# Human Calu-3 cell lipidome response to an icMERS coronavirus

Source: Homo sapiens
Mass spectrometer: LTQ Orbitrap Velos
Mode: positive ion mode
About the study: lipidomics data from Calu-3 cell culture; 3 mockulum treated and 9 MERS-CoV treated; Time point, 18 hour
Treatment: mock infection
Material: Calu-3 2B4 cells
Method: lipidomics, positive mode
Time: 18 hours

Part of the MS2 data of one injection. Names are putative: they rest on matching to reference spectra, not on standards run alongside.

{"title": "F1", "precursor_mz": 280.2621, "charge_state": "1+", "rt_sec": 773, "peaks": {"95.085": [0.155, "C7H11+"],"97.101": [0.078, "C7H13+"],"100.075": [0.047, "C5H10NO+"],"109.101": [0.164, "C8H13+"],"114.091": [0.077, "C6H12NO+"],"121.101": [0.077, "C9H13+"],"123.117": [0.118, "C9H15+"],"128.107": [0.084, "C7H14NO+"],"133.101": [0.096, "C10H13+"],"135.117": [0.093, "C10H15+"],"137.132": [0.072, "C10H17+"],"142.123": [0.063, "C8H16NO+"],"147.117": [0.086, "C11H15+"],"149.132": [0.099, "C11H17+"],"151.148": [0.075, "C11H19+"],"156.138": [0.051, "C9H18NO+"],"161.132": 0.088,"163.148": [0.082, "C12H19+"],"165.164": [0.092, "C12H21+"],"170.154": [0.046, "C10H20NO+"],"175.148": 0.077,"179.179": [0.095, "C13H23+"],"184.169": [0.045, "C11H22NO+"],"189.164": 0.055,"221.226": [0.058, "C16H29+"],"245.226": [0.650, "C18H29+"],"263.237": [0.854, "C18H31O+"],"280.263": [1.000, "C18H34NO+ precursor"]}}
Composition C18H34NO+; not identified further. Estimated probability 0.99.

{"title": "F2", "precursor_mz": 399.2487, "charge_state": "1+", "rt_sec": 815, "peaks": {"98.984": [0.045, "H4O4P+"],"101.096": [0.112, "C6H13O+"],"125.000": [0.035, "C2H6O4P+"],"143.010": [0.137, "C2H8O5P+"],"199.073": [1.000, "C6H16O5P+"],"200.201": 0.022,"225.088": [0.022, "C8H18O5P+"],"243.099": [0.037, "C8H20O6P+"],"299.161": [0.314, "C12H28O6P+"],"399.246": [0.120, "C18H40O7P+ precursor"]}}
[M+H]+ of Tri(butoxyethyl)phosphate (C18H39O7P); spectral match. CCCCOCCOP(=O)(OCCOCCCC)OCCOCCCC. Class: Organic phosphoric acids and derivatives.

{"title": "F3", "precursor_mz": 263.2356, "charge_state": "1+", "rt_sec": 829, "peaks": {"93.070": [0.009, "C7H9+"],"95.085": [0.062, "C7H11+"],"99.080": [0.007, "C6H11O+"],"107.085": [0.012, "C8H11+"],"109.101": [0.065, "C8H13+"],"113.096": [0.007, "C7H13O+"],"119.085": [0.009, "C9H11+"],"121.101": [0.024, "C9H13+"],"123.117": [0.048, "C9H15+"],"127.111": [0.008, "C8H15O+"],"133.101": [0.019, "C10H13+"],"135.117": [0.024, "C10H15+"],"137.132": [0.028, "C10H17+"],"141.127": [0.007, "C9H17O+"],"147.117": [0.021, "C11H15+"],"149.132": [0.024, "C11H17+"],"151.148": [0.021, "C11H19+"],"161.132": [0.026, "C12H17+"],"163.148": [0.026, "C12H19+"],"165.069": 0.009,"165.164": [0.024, "C12H21+"],"175.148": [0.021, "C13H19+"],"177.164": [0.007, "C13H21+"],"179.179": [0.010, "C13H23+"],"183.080": 0.018,"189.164": [0.014, "C14H21+"],"245.226": [0.168, "C18H29+"],"263.236": [1.000, "C18H31O+ precursor"]}}
Composition C18H31O+; not identified further. Class: Fatty Acyls. Estimated probability 1.00.

{"title": "F4", "precursor_mz": 313.1782, "charge_state": "1+", "rt_sec": 853, "peaks": {"107.049": 0.022,"135.080": [0.106, "C9H11O+"],"149.059": 0.031,"163.075": [0.052, "C10H11O2+"],"163.112": [0.216, "C11H15O+"],"191.106": [1.000, "C12H15O2+"],"295.169": 0.027,"313.179": [0.044, "C20H25O3+ precursor"]}}
Composition C20H25O3+; not identified further. Estimated probability 1.00.

{"title": "F5", "precursor_mz": 226.2156, "charge_state": "1+", "rt_sec": 866, "peaks": {"95.085": [0.057, "C7H11+"],"97.064": [0.032, "C6H9O+"],"97.101": [0.065, "C7H13+"],"100.075": [0.051, "C5H10NO+"],"107.085": [0.027, "C8H11+"],"109.101": [0.064, "C8H13+"],"111.080": [0.041, "C7H11O+"],"111.117": [0.068, "C8H15+"],"114.091": [0.082, "C6H12NO+"],"121.101": [0.060, "C9H13+"],"123.117": [0.027, "C9H15+"],"125.096": [0.041, "C8H13O+"],"125.132": [0.021, "C9H17+"],"128.107": [0.065, "C7H14NO+"],"135.117": 0.098,"137.132": 0.013,"139.112": [0.038, "C9H15O+"],"142.123": [0.047, "C8H16NO+"],"149.132": [0.049, "C11H17+"],"153.127": [0.028, "C10H17O+"],"156.138": [0.038, "C9H18NO+"],"167.179": 0.014,"170.154": [0.030, "C10H20NO+"],"184.170": 0.012,"184.206": 0.013,"191.179": [0.400, "C14H23+"],"209.190": [0.310, "C14H25O+"],"226.216": [1.000, "C14H28NO+ precursor"]}}
Composition C14H28NO+; not identified further. Class: Fatty Acyls. Estimated probability 0.92.

{"title": "F6", "precursor_mz": 298.2727, "charge_state": "1+", "rt_sec": 879, "peaks": {"95.085": [0.299, "C7H11+"],"97.101": [0.550, "C7H13+"],"99.080": [0.209, "C6H11O+"],"109.101": [0.339, "C8H13+"],"111.117": [0.377, "C8H15+"],"121.101": [0.194, "C9H13+"],"123.117": [0.211, "C9H15+"],"127.112": [0.289, "C8H15O+"],"133.101": [0.130, "C10H13+"],"135.117": [0.139, "C10H15+"],"137.132": [0.159, "C10H17+"],"147.117": [0.184, "C11H15+"],"149.132": [0.224, "C11H17+"],"151.148": [0.133, "C11H19+"],"161.132": [0.188, "C12H17+"],"163.148": [0.192, "C12H19+"],"165.127": 0.165,"175.148": 0.176,"179.143": 0.173,"181.159": [0.129, "C12H21O+"],"193.158": 0.144,"235.242": [0.249, "C17H31+"],"245.226": [0.543, "C18H29+"],"253.252": [0.622, "C17H33O+"],"263.237": [0.521, "C18H31O+"],"270.279": [0.448, "C17H36NO+"],"281.247": [1.000, "C18H33O2+"],"298.274": [0.650, "C18H36NO2+ precursor"]}}
Composition C18H36NO2+; not identified further. Estimated probability 0.98.

{"title": "F7", "precursor_mz": 235.1682, "charge_state": "1+", "rt_sec": 894, "peaks": {"95.085": [0.024, "C7H11+"],"123.044": 0.006,"128.953": 0.026,"133.065": [0.009, "C9H9O+"],"135.080": [0.025, "C9H11O+"],"137.060": [0.014, "C8H9O2+"],"147.080": [0.033, "C10H11O+"],"149.096": [0.015, "C10H13O+"],"151.075": [0.141, "C9H11O2+"],"161.096": [0.017, "C11H13O+"],"165.091": [0.209, "C10H13O2+"],"175.112": [0.021, "C12H15O+"],"177.127": [0.008, "C12H17O+"],"179.106": [0.043, "C11H15O2+"],"189.127": 0.008,"193.020": 0.017,"193.122": [0.011, "C12H17O2+"],"217.158": [0.071, "C15H21O+"],"235.169": [1.000, "C15H23O2+ precursor"]}}
Ion C15H23O2+, likely [M+H]+ of C15H22O2; structure open. Class: Organooxygen compounds. Estimated probability 0.98.

{"title": "F8", "precursor_mz": 290.2104, "charge_state": "1+", "rt_sec": 904, "peaks": {"91.054": [0.018, "C7H7+"],"93.070": [0.021, "C7H9+"],"95.085": [0.053, "C7H11+"],"106.086": [0.056, "C4H12NO2+"],"107.085": [0.016, "C8H11+"],"107.090": 0.018,"108.044": [0.070, "C6H6NO+"],"109.101": [0.030, "C8H13+"],"119.085": [0.074, "C9H11+"],"122.060": [0.020, "C7H8NO+"],"123.080": [0.017, "C8H11O+"],"133.101": [0.024, "C10H13+"],"137.096": [0.033, "C9H13O+"],"143.085": [0.014, "C11H11+"],"147.080": [0.028, "C10H11O+"],"152.107": [0.028, "C9H14NO+"],"160.112": [0.024, "C11H14N+"],"164.143": [0.023, "C11H18N+"],"178.122": [0.176, "C11H16NO+"],"188.107": [0.030, "C12H14NO+"],"192.138": [0.046, "C12H18NO+"],"194.117": [0.113, "C11H16NO2+"],"206.154": [0.015, "C13H20NO+"],"208.133": [0.064, "C12H18NO2+"],"262.216": [0.350, "C17H28NO+"],"272.200": [0.071, "C18H26NO+"],"273.186": 0.018,"290.211": [1.000, "C18H28NO2+ precursor"]}}
Composition C18H28NO2+; not identified further. Estimated probability 0.96.

{"title": "F9", "precursor_mz": 280.2622, "charge_state": "1+", "rt_sec": 913, "peaks": {"95.085": [0.111, "C7H11+"],"97.101": [0.052, "C7H13+"],"100.075": [0.033, "C5H10NO+"],"107.085": [0.032, "C8H11+"],"109.101": [0.111, "C8H13+"],"114.091": [0.048, "C6H12NO+"],"121.101": [0.068, "C9H13+"],"123.117": [0.082, "C9H15+"],"128.107": [0.047, "C7H14NO+"],"133.101": [0.056, "C10H13+"],"135.117": [0.057, "C10H15+"],"137.132": [0.051, "C10H17+"],"142.122": [0.042, "C8H16NO+"],"147.117": [0.056, "C11H15+"],"149.132": [0.073, "C11H17+"],"151.148": [0.050, "C11H19+"],"156.138": [0.033, "C9H18NO+"],"161.132": 0.054,"163.148": [0.055, "C12H19+"],"165.164": [0.059, "C12H21+"],"175.148": 0.048,"179.179": [0.054, "C13H23+"],"189.164": 0.036,"221.226": [0.037, "C16H29+"],"245.226": [0.398, "C18H29+"],"262.253": [0.043, "C18H32N+"],"263.236": [0.496, "C18H31O+"],"280.263": [1.000, "C18H34NO+ precursor"]}}
Composition C18H34NO+; not identified further. Class: Fatty Acyls. Estimated probability 1.00.

{"title": "F10", "precursor_mz": 226.2156, "charge_state": "1+", "rt_sec": 936, "peaks": {"93.069": 0.014,"95.085": [0.060, "C7H11+"],"97.064": [0.029, "C6H9O+"],"97.101": [0.066, "C7H13+"],"100.075": [0.052, "C5H10NO+"],"107.085": [0.028, "C8H11+"],"109.101": [0.073, "C8H13+"],"111.080": [0.044, "C7H11O+"],"111.117": [0.072, "C8H15+"],"114.091": [0.087, "C6H12NO+"],"121.101": [0.066, "C9H13+"],"123.117": [0.030, "C9H15+"],"125.096": [0.046, "C8H13O+"],"125.132": [0.018, "C9H17+"],"128.107": [0.071, "C7H14NO+"],"135.117": 0.107,"137.132": 0.015,"139.112": [0.039, "C9H15O+"],"142.123": [0.049, "C8H16NO+"],"149.132": [0.048, "C11H17+"],"153.127": [0.029, "C10H17O+"],"156.138": [0.036, "C9H18NO+"],"167.180": 0.014,"170.154": [0.029, "C10H20NO+"],"184.206": 0.012,"191.179": [0.409, "C14H23+"],"209.190": [0.310, "C14H25O+"],"226.216": [1.000, "C14H28NO+ precursor"]}}
Composition C14H28NO+; not identified further. Estimated probability 0.92.

{"title": "F11", "precursor_mz": 298.2726, "charge_state": "1+", "rt_sec": 941, "peaks": {"95.085": [0.281, "C7H11+"],"97.101": [0.407, "C7H13+"],"107.085": [0.122, "C8H11+"],"109.101": [0.276, "C8H13+"],"111.117": [0.323, "C8H15+"],"123.117": [0.356, "C9H15+"],"125.132": [0.120, "C9H17+"],"133.101": [0.177, "C10H13+"],"137.132": [0.155, "C10H17+"],"141.127": [0.667, "C9H17O+"],"147.117": [0.152, "C11H15+"],"149.132": [0.135, "C11H17+"],"151.112": [0.137, "C10H15O+"],"155.143": [0.228, "C10H19O+"],"161.132": [0.160, "C12H17+"],"163.148": [0.147, "C12H19+"],"165.127": 0.181,"175.148": 0.140,"179.143": 0.173,"179.179": [0.128, "C13H23+"],"189.164": 0.115,"193.159": 0.133,"235.242": [0.188, "C17H31+"],"245.226": [0.750, "C18H29+"],"253.252": [0.804, "C17H33O+"],"263.237": [0.731, "C18H31O+"],"281.247": [1.000, "C18H33O2+"],"298.274": [0.451, "C18H36NO2+ precursor"]}}
Composition C18H36NO2+; not identified further. Estimated probability 0.98.

{"title": "F12", "precursor_mz": 263.2357, "charge_state": "1+", "rt_sec": 988, "peaks": {"95.085": [0.051, "C7H11+"],"97.101": [0.007, "C7H13+"],"107.085": [0.009, "C8H11+"],"109.101": [0.054, "C8H13+"],"113.096": 0.007,"119.085": [0.010, "C9H11+"],"121.101": [0.020, "C9H13+"],"123.117": [0.043, "C9H15+"],"133.101": [0.019, "C10H13+"],"135.081": [0.009, "C9H11O+"],"135.117": [0.020, "C10H15+"],"137.132": [0.025, "C10H17+"],"147.117": [0.018, "C11H15+"],"149.132": [0.025, "C11H17+"],"151.112": 0.006,"151.148": [0.017, "C11H19+"],"161.132": [0.021, "C12H17+"],"163.148": [0.025, "C12H19+"],"165.164": [0.022, "C12H21+"],"175.112": 0.014,"175.148": [0.020, "C13H19+"],"178.095": 0.011,"179.106": 0.008,"179.180": [0.009, "C13H23+"],"183.081": 0.009,"189.164": [0.015, "C14H21+"],"245.226": [0.172, "C18H29+"],"263.236": [1.000, "C18H31O+ precursor"]}}
Composition C18H31O+; not identified further. Estimated probability 1.00.

{"title": "F13", "precursor_mz": 276.2309, "charge_state": "1+", "rt_sec": 996, "peaks": {"91.054": [0.118, "C7H7+"],"95.085": [0.023, "C7H11+"],"97.101": [0.014, "C7H13+"],"105.070": [0.058, "C8H9+"],"109.101": [0.013, "C8H13+"],"117.070": [0.087, "C9H9+"],"119.085": [0.033, "C9H11+"],"121.101": [0.010, "C9H13+"],"131.085": [0.165, "C10H11+"],"133.101": [0.019, "C10H13+"],"137.132": [0.021, "C10H17+"],"143.085": [0.012, "C11H11+"],"145.101": [0.071, "C11H13+"],"147.117": [0.021, "C11H15+"],"149.132": [0.012, "C11H17+"],"157.101": 0.033,"159.117": [0.086, "C12H15+"],"161.132": [0.017, "C12H17+"],"163.148": [0.027, "C12H19+"],"171.117": 0.068,"173.132": [0.012, "C13H17+"],"175.148": [0.012, "C13H19+"],"181.158": [0.011, "C12H21O+"],"185.132": 0.013,"198.185": [0.011, "C12H24NO+"],"241.195": [0.052, "C18H25+"],"259.205": [0.230, "C18H27O+"],"276.232": [1.000, "C18H30NO+ precursor"]}}
Composition C18H30NO+; not identified further. Estimated probability 0.97.

{"title": "F14", "precursor_mz": 312.2882, "charge_state": "1+", "rt_sec": 1055, "peaks": {"95.085": 0.024,"97.101": 0.025,"109.101": 0.024,"111.117": 0.020,"113.096": 0.010,"121.101": 0.012,"123.117": 0.022,"128.953": 0.011,"137.132": 0.010,"141.127": 0.030,"174.149": 0.026,"249.257": 0.014,"256.190": 0.013,"259.241": 0.021,"267.268": [0.043, "C18H35O+"],"270.279": 0.020,"277.252": 0.019,"284.294": [1.000, "C18H38NO+"],"295.263": 0.031,"312.289": [0.463, "C19H38NO2+ precursor"]}}
Composition C19H38NO2+; not identified further. Estimated probability 1.00.

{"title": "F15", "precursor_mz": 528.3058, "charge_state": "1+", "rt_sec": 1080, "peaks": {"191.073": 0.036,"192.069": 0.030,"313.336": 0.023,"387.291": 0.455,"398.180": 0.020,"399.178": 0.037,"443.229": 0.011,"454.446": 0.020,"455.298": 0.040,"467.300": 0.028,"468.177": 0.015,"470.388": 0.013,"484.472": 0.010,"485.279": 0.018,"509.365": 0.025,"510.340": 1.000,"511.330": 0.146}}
Level 3: LPE 22:5 | C27H46NO7P | [M+H]+.

{"title": "F16", "precursor_mz": 496.3375, "charge_state": "1+", "rt_sec": 1124, "peaks": {"104.107": [0.477, "C5H14NO+"],"125.000": 0.010,"184.073": [1.000, "C5H15NO4P+"],"258.110": 0.031,"313.273": 0.039,"419.255": 0.013,"478.328": [0.124, "C24H49NO6P+"],"496.339": [0.281, "C24H51NO7P+ precursor"]}}
[M+H]+ of LPC 16:0, C24H50NO7P (rule-based lipid annotation). Branching and the place of the chain on the backbone are not determined.

{"title": "F17", "precursor_mz": 544.3360, "charge_state": "1+", "rt_sec": 1126, "peaks": {"104.107": 0.023,"146.982": [1.000, "C2H5NaO4P+"],"265.253": 0.013,"317.129": 0.010,"339.289": [0.618, "C21H39O3+"],"361.271": [0.057, "C21H38NaO3+"],"485.263": [0.968, "C23H43NaO7P+"],"544.336": [0.193, "C26H52NNaO7P+ precursor"]}}
Ion C26H52NNaO7P+, likely [M+Na]+ of C26H52NO7P; structure open. Class: Glycerophospholipids. Estimated probability 0.99.

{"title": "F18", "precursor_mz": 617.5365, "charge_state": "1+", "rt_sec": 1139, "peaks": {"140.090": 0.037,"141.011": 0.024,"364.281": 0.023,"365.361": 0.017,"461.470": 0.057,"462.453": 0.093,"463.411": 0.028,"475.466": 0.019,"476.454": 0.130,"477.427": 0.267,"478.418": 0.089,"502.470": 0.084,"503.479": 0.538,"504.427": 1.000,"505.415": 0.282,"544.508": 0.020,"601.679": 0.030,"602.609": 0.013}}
No confident match or formula.

{"title": "F19", "precursor_mz": 326.3040, "charge_state": "1+", "rt_sec": 1147, "peaks": {"251.083": 0.034,"266.185": 0.015,"267.187": 0.103,"270.301": 0.010,"284.334": 0.073,"285.259": 0.032,"291.315": 0.048,"298.310": [1.000, "C19H40NO+"],"308.328": 0.118,"309.295": 0.243}}
Composition C20H40NO2+; not identified further. Estimated probability 1.00.

{"title": "F20", "precursor_mz": 254.2466, "charge_state": "1+", "rt_sec": 1172, "peaks": {"95.085": [0.052, "C7H11+"],"97.065": [0.028, "C6H9O+"],"97.101": [0.089, "C7H13+"],"100.075": [0.052, "C5H10NO+"],"107.085": [0.026, "C8H11+"],"109.101": [0.056, "C8H13+"],"111.080": [0.039, "C7H11O+"],"111.117": [0.047, "C8H15+"],"114.091": [0.088, "C6H12NO+"],"121.101": [0.059, "C9H13+"],"123.117": [0.054, "C9H15+"],"125.096": [0.043, "C8H13O+"],"128.107": [0.074, "C7H14NO+"],"135.117": [0.102, "C10H15+"],"137.132": [0.040, "C10H17+"],"139.112": [0.041, "C9H15O+"],"142.123": [0.054, "C8H16NO+"],"149.132": 0.096,"153.128": [0.032, "C10H17O+"],"156.138": [0.042, "C9H18NO+"],"163.148": 0.070,"167.143": [0.024, "C11H19O+"],"170.154": [0.036, "C10H20NO+"],"184.170": [0.030, "C11H22NO+"],"198.185": [0.030, "C12H24NO+"],"219.211": [0.361, "C16H27+"],"237.221": [0.302, "C16H29O+"],"254.248": [1.000, "C16H32NO+ precursor"]}}
Ion C16H32NO+, likely [M+H]+ of C16H31NO; structure open. Estimated probability 0.91.

{"title": "F21", "precursor_mz": 507.4855, "charge_state": "1+", "rt_sec": 1178, "peaks": {"95.085": [0.060, "C7H11+"],"97.065": 0.036,"97.101": [0.091, "C7H13+"],"100.075": [0.056, "C5H10NO+"],"107.085": 0.022,"109.101": [0.051, "C8H13+"],"111.080": [0.042, "C7H11O+"],"111.116": 0.038,"114.091": [0.076, "C6H12NO+"],"121.101": [0.061, "C9H13+"],"123.117": [0.051, "C9H15+"],"125.096": 0.036,"128.107": [0.070, "C7H14NO+"],"135.117": [0.100, "C10H15+"],"137.132": [0.045, "C10H17+"],"139.112": 0.033,"142.122": [0.057, "C8H16NO+"],"149.132": [0.086, "C11H17+"],"153.127": 0.035,"156.138": [0.041, "C9H18NO+"],"163.148": [0.063, "C12H19+"],"170.154": 0.028,"181.157": 0.023,"184.169": 0.034,"198.185": 0.026,"219.210": [0.387, "C16H27+"],"237.221": [0.316, "C16H29O+"],"254.247": [1.000, "C16H32NO+"]}}
Composition C32H63N2O2+; not identified further. Estimated probability 0.91.

{"title": "F22", "precursor_mz": 219.2097, "charge_state": "1+", "rt_sec": 1179, "peaks": {"93.070": [0.026, "C7H9+"],"95.085": [0.034, "C7H11+"],"97.101": [0.008, "C7H13+"],"107.085": [0.046, "C8H11+"],"109.101": [0.028, "C8H13+"],"121.101": [0.104, "C9H13+"],"123.117": [0.029, "C9H15+"],"135.117": [0.177, "C10H15+"],"137.132": [0.034, "C10H17+"],"149.133": [0.145, "C11H17+"],"151.148": [0.014, "C11H19+"],"163.148": [0.099, "C12H19+"],"177.164": [0.040, "C13H21+"],"191.180": [0.010, "C14H23+"],"219.211": [1.000, "C16H27+ precursor"]}}
Composition C16H27+; not identified further. Estimated probability 1.00.
